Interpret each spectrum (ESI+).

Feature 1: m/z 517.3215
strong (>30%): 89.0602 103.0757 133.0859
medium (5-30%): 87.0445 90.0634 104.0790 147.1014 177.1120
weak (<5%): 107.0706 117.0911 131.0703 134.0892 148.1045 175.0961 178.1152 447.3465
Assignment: Composition C23H49O12+; not identified further. Likely class: Organooxygen compounds. Confidence 0.99. Observed at 165 s.
Annotated peaks: 177.1120 C8H17O4+ | 147.1014 C7H15O3+ | 103.0757 C5H11O2+ | 89.0602 C4H9O2+ | 87.0445 C4H7O2+

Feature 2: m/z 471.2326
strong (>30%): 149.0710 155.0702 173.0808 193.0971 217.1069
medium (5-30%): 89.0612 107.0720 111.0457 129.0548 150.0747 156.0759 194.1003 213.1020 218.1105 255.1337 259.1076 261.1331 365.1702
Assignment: Likely formula C22H34N2O9 ([M+H]+, ion C22H35N2O9+). Confidence 0.96. Observed at 166 s.
Annotated peaks: 365.1702 C18H25N2O6+ | 261.1331 C12H21O6+ | 259.1076 C14H15N2O3+ | 255.1337 C12H19N2O4+ | 217.1069 C10H17O5+ | 213.1020 C13H13N2O+ | 193.0971 C10H13N2O2+ | 173.0808 C8H13O4+ | 149.0710 C8H9N2O+ | 129.0548 C6H9O3+

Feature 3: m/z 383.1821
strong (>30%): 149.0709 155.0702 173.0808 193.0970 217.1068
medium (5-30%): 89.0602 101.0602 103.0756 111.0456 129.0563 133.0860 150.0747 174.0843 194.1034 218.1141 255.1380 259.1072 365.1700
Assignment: Likely formula C18H26N2O7 ([M+H]+, ion C18H27N2O7+). Likely class: Benzene and substituted derivatives. Confidence 0.96. Observed at 166 s.
Annotated peaks: 365.1700 C18H25N2O6+ | 255.1380 C17H19O2+ | 217.1068 C10H17O5+ | 194.1034 C7H16NO5+ | 193.0970 C10H13N2O2+ | 173.0808 C8H13O4+ | 149.0709 C8H9N2O+ | 103.0756 C5H11O2+ | 101.0602 C5H9O2+ | 89.0602 C4H9O2+

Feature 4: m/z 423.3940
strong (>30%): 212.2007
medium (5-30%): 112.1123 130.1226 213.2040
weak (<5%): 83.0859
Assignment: Composition C26H51N2O2+; not identified further. Confidence 0.99. Observed at 169 s.
Annotated peaks: 212.2007 C13H26NO+ | 130.1226 C7H16NO+ | 112.1123 C7H14N+

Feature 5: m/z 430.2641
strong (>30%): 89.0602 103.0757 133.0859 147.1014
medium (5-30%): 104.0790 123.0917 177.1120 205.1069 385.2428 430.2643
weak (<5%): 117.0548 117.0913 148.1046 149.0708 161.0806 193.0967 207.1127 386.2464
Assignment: Likely formula C18H36O10 ([M+NH4]+, ion C18H40NO10+). Confidence 0.92. Observed at 169 s.
Annotated peaks: 430.2643 C18H40NO10+ (precursor) | 385.2428 C17H37O9+ | 205.1069 C9H17O5+ | 177.1120 C8H17O4+ | 147.1014 C7H15O3+ | 103.0757 C5H11O2+ | 89.0602 C4H9O2+
Ranked candidates for C18H36O10 [M+NH4]+: COCCOCCOCCOCCOCCOCCOCCOCCOC=O, p=8% | COCCOCCOCCOCCOCCOCCOCCOCCC(=O)O, p=6% | none of these, p=86%

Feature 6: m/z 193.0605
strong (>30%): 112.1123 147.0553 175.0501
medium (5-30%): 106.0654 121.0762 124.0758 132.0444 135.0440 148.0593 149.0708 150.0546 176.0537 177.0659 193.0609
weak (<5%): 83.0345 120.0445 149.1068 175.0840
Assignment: Likely formula C9H8N2O3 ([M+H]+, ion C9H9N2O3+). Confidence 0.97. Observed at 171 s.
Annotated peaks: 193.0609 C9H9N2O3+ (precursor) | 175.0501 C9H7N2O2+ | 150.0546 C8H8NO2+ | 149.0708 C8H9N2O+ | 147.0553 C8H7N2O+ | 135.0440 C8H7O2+ | 132.0444 C8H6NO+ | 121.0762 C7H9N2+ | 120.0445 C7H6NO+ | 106.0654 C7H8N+

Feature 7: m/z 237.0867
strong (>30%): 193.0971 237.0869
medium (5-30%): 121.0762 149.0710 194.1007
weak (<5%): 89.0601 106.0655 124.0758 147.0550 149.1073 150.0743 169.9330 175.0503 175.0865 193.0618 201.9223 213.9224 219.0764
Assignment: Composition C11H13N2O4+; not identified further. Confidence 1.00. Observed at 174 s.
Annotated peaks: 237.0869 C11H13N2O4+ (precursor) | 219.0764 C11H11N2O3+ | 193.0971 C10H13N2O2+ | 175.0865 C10H11N2O+ | 175.0503 C9H7N2O2+ | 149.0710 C8H9N2O+ | 147.0550 C8H7N2O+ | 124.0758 C7H10NO+ | 121.0762 C7H9N2+ | 106.0655 C7H8N+

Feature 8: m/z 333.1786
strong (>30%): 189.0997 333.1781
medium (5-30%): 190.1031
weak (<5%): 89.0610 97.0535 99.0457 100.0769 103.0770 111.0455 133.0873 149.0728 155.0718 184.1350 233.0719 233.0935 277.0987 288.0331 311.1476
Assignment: Likely formula C16H26N2O4 ([M+Na]+, ion C16H26N2NaO4+). Likely class: Benzene and substituted derivatives. This ion alone may not settle the call. Confidence 0.91. Observed at 175 s.
Annotated peaks: 333.1781 C16H26N2NaO4+ (precursor) | 189.0997 C9H14N2NaO+

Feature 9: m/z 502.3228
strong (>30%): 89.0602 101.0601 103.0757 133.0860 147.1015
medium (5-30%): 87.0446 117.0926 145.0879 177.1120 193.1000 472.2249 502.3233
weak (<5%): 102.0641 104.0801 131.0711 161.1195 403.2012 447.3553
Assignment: Likely formula C22H44O11 ([M+NH4]+, ion C22H48NO11+). Confidence 0.98. Observed at 175 s.
Annotated peaks: 502.3233 C22H48NO11+ (precursor) | 177.1120 C8H17O4+ | 147.1015 C7H15O3+ | 131.0711 C6H11O3+ | 103.0757 C5H11O2+ | 101.0601 C5H9O2+ | 89.0602 C4H9O2+ | 87.0446 C4H7O2+
Ranked candidates for C22H44O11 [M+NH4]+: CCOC(=O)CCOCCOCCOCCOCCOCCOCCOCCOCCOC, p=9% | COCCOCCOCCOCCOCCOCCOCCOCCOCCCC(=O)OC (in silico), p=3% | none of these, p=88%

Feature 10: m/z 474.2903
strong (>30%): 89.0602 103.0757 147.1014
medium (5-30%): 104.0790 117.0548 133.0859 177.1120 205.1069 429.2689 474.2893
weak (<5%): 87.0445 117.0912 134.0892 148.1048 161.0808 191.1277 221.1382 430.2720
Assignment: Likely formula C20H40O11 ([M+NH4]+, ion C20H44NO11+). Likely class: Carboxylic acids and derivatives. Confidence 0.95. Observed at 177 s.
Annotated peaks: 474.2893 C20H44NO11+ (precursor) | 429.2689 C19H41O10+ | 205.1069 C9H17O5+ | 177.1120 C8H17O4+ | 147.1014 C7H15O3+ | 117.0548 C5H9O3+ | 103.0757 C5H11O2+ | 89.0602 C4H9O2+
Ranked candidates for C20H40O11 [M+NH4]+: COCCOCCOCCOCCOCCOCCOCCOCCOCCOC=O, p=38% | COCCOCCOCCOCCOCCOCCOCCOCCOCCC(=O)O, p=30% | none of these, p=32%

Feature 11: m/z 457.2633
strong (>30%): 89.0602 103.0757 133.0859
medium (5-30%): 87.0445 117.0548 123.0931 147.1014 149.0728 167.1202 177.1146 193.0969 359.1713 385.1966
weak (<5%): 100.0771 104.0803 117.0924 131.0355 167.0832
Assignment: Likely formula C20H40O11 ([M+H]+, ion C20H41O11+). Confidence 0.90. Observed at 179 s.
Annotated peaks: 359.1713 C17H27O8+ | 147.1014 C7H15O3+ | 117.0548 C5H9O3+ | 103.0757 C5H11O2+ | 89.0602 C4H9O2+ | 87.0445 C4H7O2+
Ranked candidates for C20H40O11 [M+H]+: COCCOCCOCCOCCOCCOCCOCCOCCOCCC(=O)O, p=27% | COCCOCCOCCOCCOCCOCCOCCOCCOCC(=O)OC, p=11% | COCCOCCOCCOCCOCCOCCOCCOCCOCCOC=O, p=3% | none of these, p=59%

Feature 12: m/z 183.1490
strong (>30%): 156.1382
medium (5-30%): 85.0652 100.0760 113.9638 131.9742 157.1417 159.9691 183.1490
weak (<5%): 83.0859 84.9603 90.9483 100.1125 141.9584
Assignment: Likely formula C10H18N2O ([M+H]+, ion C10H19N2O+). Confidence 0.95. Observed at 182 s.
Annotated peaks: 183.1490 C10H19N2O+ (precursor) | 156.1382 C9H18NO+ | 100.0760 C5H10NO+ | 85.0652 C5H9O+

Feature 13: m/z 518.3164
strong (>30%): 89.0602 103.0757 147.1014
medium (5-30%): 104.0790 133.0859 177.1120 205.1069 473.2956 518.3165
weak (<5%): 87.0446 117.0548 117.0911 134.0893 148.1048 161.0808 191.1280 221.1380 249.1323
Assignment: Likely formula C22H44O12 ([M+NH4]+, ion C22H48NO12+). Confidence 0.95. Observed at 182 s.
Annotated peaks: 518.3165 C22H48NO12+ (precursor) | 473.2956 C21H45O11+ | 205.1069 C9H17O5+ | 177.1120 C8H17O4+ | 161.0808 C7H13O4+ | 147.1014 C7H15O3+ | 117.0548 C5H9O3+ | 103.0757 C5H11O2+ | 89.0602 C4H9O2+
Ranked candidates for C22H44O12 [M+NH4]+: COCCOCCOCCOCCOCCOCCOCCOCCOCCOCCC(=O)O, p=22% | COCCOCCOCCOCCOCCOCCOCCOCCOCCOCCOC=O (in silico), p=12% | COCCOCCOCCOCCOCCOCCOCCOCCOCCOCC(=O)OC, p=5% | none of these, p=61%

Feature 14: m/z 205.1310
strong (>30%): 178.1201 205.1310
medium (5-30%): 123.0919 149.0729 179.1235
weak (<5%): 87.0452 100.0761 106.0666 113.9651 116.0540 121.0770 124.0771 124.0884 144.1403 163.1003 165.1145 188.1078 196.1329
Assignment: Composition C10H18N2NaO+; not identified further. Confidence 0.95. Observed at 183 s.
Annotated peaks: 205.1310 C10H18N2NaO+ (precursor) | 178.1201 C9H17NNaO+ | 123.0919 C7H11N2+ | 100.0761 C5H10NO+

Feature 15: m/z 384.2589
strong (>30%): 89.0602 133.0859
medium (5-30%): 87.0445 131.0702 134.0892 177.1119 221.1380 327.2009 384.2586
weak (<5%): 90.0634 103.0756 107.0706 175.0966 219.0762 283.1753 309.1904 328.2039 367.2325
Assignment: Likely formula C17H34O8 ([M+NH4]+, ion C17H38NO8+). Likely class: Organooxygen compounds. Confidence 0.92. Observed at 184 s.
Annotated peaks: 384.2586 C17H38NO8+ (precursor) | 367.2325 C17H35O8+ | 327.2009 C14H31O8+ | 221.1380 C10H21O5+ | 177.1119 C8H17O4+ | 131.0702 C6H11O3+ | 103.0756 C5H11O2+ | 89.0602 C4H9O2+ | 87.0445 C4H7O2+
Ranked candidates for C17H34O8 [M+NH4]+: C=C(C)OCCOCCOCCOCCOCCOCCOCCO, p=20% | CC1(C)OCCOCCOCCOCCOCCOCCOCCO1 (in silico), p=15% | none of these, p=65%

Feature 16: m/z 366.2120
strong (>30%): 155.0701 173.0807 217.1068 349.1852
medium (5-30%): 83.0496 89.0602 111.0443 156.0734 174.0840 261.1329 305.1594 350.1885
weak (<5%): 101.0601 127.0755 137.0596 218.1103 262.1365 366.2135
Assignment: Likely formula C16H28O8 ([M+NH4]+, ion C16H32NO8+). Confidence 0.99. Observed at 187 s.
Annotated peaks: 366.2135 C16H32NO8+ (precursor) | 349.1852 C16H29O8+ | 305.1594 C14H25O7+ | 261.1329 C12H21O6+ | 217.1068 C10H17O5+ | 173.0807 C8H13O4+ | 127.0755 C7H11O2+ | 111.0443 C6H7O2+ | 89.0602 C4H9O2+ | 83.0496 C5H7O+

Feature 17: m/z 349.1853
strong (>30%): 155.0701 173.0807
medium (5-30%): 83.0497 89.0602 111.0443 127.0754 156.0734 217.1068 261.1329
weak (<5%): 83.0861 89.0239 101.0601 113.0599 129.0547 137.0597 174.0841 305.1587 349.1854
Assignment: Likely formula C16H28O8 ([M+H]+, ion C16H29O8+). Confidence 0.91. Observed at 187 s.
Annotated peaks: 349.1854 C16H29O8+ (precursor) | 261.1329 C12H21O6+ | 217.1068 C10H17O5+ | 173.0807 C8H13O4+ | 129.0547 C6H9O3+ | 127.0754 C7H11O2+ | 111.0443 C6H7O2+ | 101.0601 C5H9O2+ | 89.0602 C4H9O2+ | 83.0497 C5H7O+

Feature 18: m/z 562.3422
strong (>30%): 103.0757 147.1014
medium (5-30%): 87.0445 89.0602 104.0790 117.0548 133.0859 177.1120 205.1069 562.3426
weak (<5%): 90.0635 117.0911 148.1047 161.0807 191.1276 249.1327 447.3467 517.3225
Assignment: Likely formula C24H48O13 ([M+NH4]+, ion C24H52NO13+). Likely class: Carboxylic acids and derivatives. Confidence 0.92. Observed at 187 s.
Annotated peaks: 562.3426 C24H52NO13+ (precursor) | 205.1069 C9H17O5+ | 177.1120 C8H17O4+ | 147.1014 C7H15O3+ | 117.0911 C6H13O2+ | 117.0548 C5H9O3+ | 103.0757 C5H11O2+ | 89.0602 C4H9O2+ | 87.0445 C4H7O2+
Ranked candidates for C24H48O13 [M+NH4]+: COCCOCCOCCOCCOCCOCCOCCOCCOCCOCCOCCC(=O)O, p=16% | COCCOCCOCCOCCOCCOCCOCCOCCOCCOCCOCC(=O)OC, p=15% | COCCOCCOCCOCCOCCOCCOCCOCCOCCOCCOCCOC=O (in silico), p=13% | none of these, p=56%

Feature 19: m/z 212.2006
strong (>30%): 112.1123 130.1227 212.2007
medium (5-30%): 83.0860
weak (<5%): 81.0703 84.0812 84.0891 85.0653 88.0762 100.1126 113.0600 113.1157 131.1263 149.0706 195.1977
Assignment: Likely formula C13H25NO ([M+H]+, ion C13H26NO+). Confidence 0.98. Observed at 188 s.
Annotated peaks: 212.2007 C13H26NO+ (precursor) | 130.1227 C7H16NO+ | 112.1123 C7H14N+ | 83.0860 C6H11+
Ranked candidates for C13H25NO [M+H]+: N-cyclohexyl-N-methylcyclohexanamine oxide, C[N+]([O-])(C1CCCCC1)C1CCCCC1 (in silico), p=9% | 2-[cyclohexyl(methyl)amino]cyclohexan-1-ol, CN(C1CCCCC1)C1CCCCC1O, p=7% | none of these, p=84%

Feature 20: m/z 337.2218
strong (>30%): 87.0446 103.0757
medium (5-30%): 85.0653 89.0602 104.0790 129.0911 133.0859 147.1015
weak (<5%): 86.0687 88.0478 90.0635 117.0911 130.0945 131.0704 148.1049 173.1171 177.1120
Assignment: Likely formula C16H32O7 ([M+H]+, ion C16H33O7+). Confidence 0.96. Observed at 189 s.
Annotated peaks: 147.1015 C7H15O3+ | 129.0911 C7H13O2+ | 103.0757 C5H11O2+ | 89.0602 C4H9O2+ | 87.0446 C4H7O2+ | 85.0653 C5H9O+
Ranked candidates for C16H32O7 [M+H]+: C=CCOCCOCCOCCOCCOCCOCCOC, p=45% | none of these, p=55%

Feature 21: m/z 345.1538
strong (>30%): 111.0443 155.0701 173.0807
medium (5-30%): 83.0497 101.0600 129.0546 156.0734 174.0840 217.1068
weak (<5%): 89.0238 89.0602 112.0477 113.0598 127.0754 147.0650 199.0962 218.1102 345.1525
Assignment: Composition C16H25O8+; not identified further. Confidence 0.92. Observed at 189 s.
Annotated peaks: 345.1525 C16H25O8+ (precursor) | 217.1068 C10H17O5+ | 173.0807 C8H13O4+ | 129.0546 C6H9O3+ | 111.0443 C6H7O2+ | 101.0600 C5H9O2+ | 83.0497 C5H7O+

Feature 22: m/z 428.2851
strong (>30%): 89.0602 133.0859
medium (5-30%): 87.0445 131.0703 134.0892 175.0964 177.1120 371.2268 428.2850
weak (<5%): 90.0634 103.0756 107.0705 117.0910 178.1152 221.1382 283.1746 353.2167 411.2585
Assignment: Likely formula C19H38O9 ([M+NH4]+, ion C19H42NO9+). Confidence 0.93. Observed at 190 s.
Annotated peaks: 428.2850 C19H42NO9+ (precursor) | 411.2585 C19H39O9+ | 371.2268 C16H35O9+ | 177.1120 C8H17O4+ | 175.0964 C8H15O4+ | 131.0703 C6H11O3+ | 89.0602 C4H9O2+ | 87.0445 C4H7O2+

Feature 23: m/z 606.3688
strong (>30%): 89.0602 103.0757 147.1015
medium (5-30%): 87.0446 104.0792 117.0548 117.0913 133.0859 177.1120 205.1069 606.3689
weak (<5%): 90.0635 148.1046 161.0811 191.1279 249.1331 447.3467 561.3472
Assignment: Likely formula C26H52O14 ([M+NH4]+, ion C26H56NO14+). Likely class: Carboxylic acids and derivatives. Confidence 0.99. Observed at 193 s.
Annotated peaks: 606.3689 C26H56NO14+ (precursor) | 205.1069 C9H17O5+ | 177.1120 C8H17O4+ | 147.1015 C7H15O3+ | 117.0913 C6H13O2+ | 117.0548 C5H9O3+ | 103.0757 C5H11O2+ | 89.0602 C4H9O2+ | 87.0446 C4H7O2+
Ranked candidates for C26H52O14 [M+NH4]+: COCCOCCOCCOCCOCCOCCOCCOCCOCCOCCOCCOCCC(=O)O, p=30% | COCCOCCOCCOCCOCCOCCOCCOCCOCCOCCOCCOCC(=O)OC, p=22% | none of these, p=48%

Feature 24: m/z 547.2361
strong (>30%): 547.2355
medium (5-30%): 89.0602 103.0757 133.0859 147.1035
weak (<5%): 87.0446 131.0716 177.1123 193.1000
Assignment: Likely formula C23H40O13 ([M+Na]+, ion C23H40NaO13+). This ion alone may not settle the call. Confidence 0.91. Observed at 193 s.
Annotated peaks: 547.2355 C23H40NaO13+ (precursor) | 177.1123 C8H17O4+ | 103.0757 C5H11O2+ | 89.0602 C4H9O2+ | 87.0446 C4H7O2+

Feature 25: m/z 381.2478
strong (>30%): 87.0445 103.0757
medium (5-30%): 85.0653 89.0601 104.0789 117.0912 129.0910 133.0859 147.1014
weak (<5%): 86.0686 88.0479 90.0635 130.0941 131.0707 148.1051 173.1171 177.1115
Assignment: Likely formula C18H36O8 ([M+H]+, ion C18H37O8+). Likely class: Organooxygen compounds. Confidence 0.97. Observed at 195 s.
Annotated peaks: 147.1014 C7H15O3+ | 129.0910 C7H13O2+ | 117.0912 C6H13O2+ | 103.0757 C5H11O2+ | 89.0601 C4H9O2+ | 87.0445 C4H7O2+ | 85.0653 C5H9O+
Ranked candidates for C18H36O8 [M+H]+: C=CCOCCOCCOCCOCCOCCOCCOCCOC, p=43% | C=C(C)OCCOCCOCCOCCOCCOCCOCCOC (in silico), p=3% | none of these, p=54%

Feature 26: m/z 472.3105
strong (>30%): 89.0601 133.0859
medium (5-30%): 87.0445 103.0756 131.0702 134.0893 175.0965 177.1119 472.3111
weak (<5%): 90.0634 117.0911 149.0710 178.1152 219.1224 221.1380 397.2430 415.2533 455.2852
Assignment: Likely formula C21H42O10 ([M+NH4]+, ion C21H46NO10+). Confidence 0.92. Observed at 196 s.
Annotated peaks: 472.3111 C21H46NO10+ (precursor) | 455.2852 C21H43O10+ | 221.1380 C10H21O5+ | 177.1119 C8H17O4+ | 175.0965 C8H15O4+ | 131.0702 C6H11O3+ | 103.0756 C5H11O2+ | 89.0601 C4H9O2+ | 87.0445 C4H7O2+
Ranked candidates for C21H42O10 [M+NH4]+: C=C(C)OCCOCCOCCOCCOCCOCCOCCOCCOCCO (in silico), p=8% | CC1(C)OCCOCCOCCOCCOCCOCCOCCOCCOCCO1 (in silico), p=4% | none of these, p=88%

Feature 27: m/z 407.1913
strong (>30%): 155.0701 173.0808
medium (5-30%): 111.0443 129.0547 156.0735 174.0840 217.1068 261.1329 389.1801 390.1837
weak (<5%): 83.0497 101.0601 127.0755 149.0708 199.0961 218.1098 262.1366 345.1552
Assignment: Likely formula C18H30O10 ([M+H]+, ion C18H31O10+). Likely class: Carboxylic acids and derivatives. Confidence 0.99. Observed at 197 s.
Annotated peaks: 389.1801 C18H29O9+ | 261.1329 C12H21O6+ | 217.1068 C10H17O5+ | 173.0808 C8H13O4+ | 129.0547 C6H9O3+ | 111.0443 C6H7O2+ | 101.0601 C5H9O2+

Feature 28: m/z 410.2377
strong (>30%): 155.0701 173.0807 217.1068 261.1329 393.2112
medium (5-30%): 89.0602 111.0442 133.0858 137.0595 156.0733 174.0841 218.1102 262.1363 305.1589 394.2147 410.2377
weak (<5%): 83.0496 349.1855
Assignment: Likely formula C18H32O9 ([M+NH4]+, ion C18H36NO9+). Confidence 0.89. Observed at 197 s.
Annotated peaks: 410.2377 C18H36NO9+ (precursor) | 393.2112 C18H33O9+ | 349.1855 C16H29O8+ | 305.1589 C14H25O7+ | 261.1329 C12H21O6+ | 217.1068 C10H17O5+ | 173.0807 C8H13O4+ | 137.0595 C8H9O2+ | 111.0442 C6H7O2+ | 89.0602 C4H9O2+ | 83.0496 C5H7O+
Ranked candidates for C18H32O9 [M+NH4]+: O=C1CCCCC(=O)OCCOCCOCCOCCOCCOCCO1 (in silico), p=12% | none of these, p=88%

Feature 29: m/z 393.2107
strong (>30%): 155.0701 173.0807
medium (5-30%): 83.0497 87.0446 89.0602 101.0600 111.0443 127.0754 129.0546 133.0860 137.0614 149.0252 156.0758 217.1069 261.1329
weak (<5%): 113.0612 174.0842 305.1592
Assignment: Likely formula C18H32O9 ([M+H]+, ion C18H33O9+). Confidence 0.90. Observed at 200 s.
Annotated peaks: 305.1592 C14H25O7+ | 261.1329 C12H21O6+ | 217.1069 C10H17O5+ | 173.0807 C8H13O4+ | 129.0546 C6H9O3+ | 127.0754 C7H11O2+ | 111.0443 C6H7O2+ | 101.0600 C5H9O2+ | 89.0602 C4H9O2+ | 87.0446 C4H7O2+ | 83.0497 C5H7O+

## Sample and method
Sample origin: Homo sapiens
Acquired on: Q Exactive
Study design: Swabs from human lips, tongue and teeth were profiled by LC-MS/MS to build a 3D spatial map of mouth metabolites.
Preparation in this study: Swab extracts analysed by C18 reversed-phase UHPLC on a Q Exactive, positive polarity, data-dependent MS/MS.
Method: C18 RP-UHPLC, Q Exactive, positive mode
Material: mouth swab
Dataset: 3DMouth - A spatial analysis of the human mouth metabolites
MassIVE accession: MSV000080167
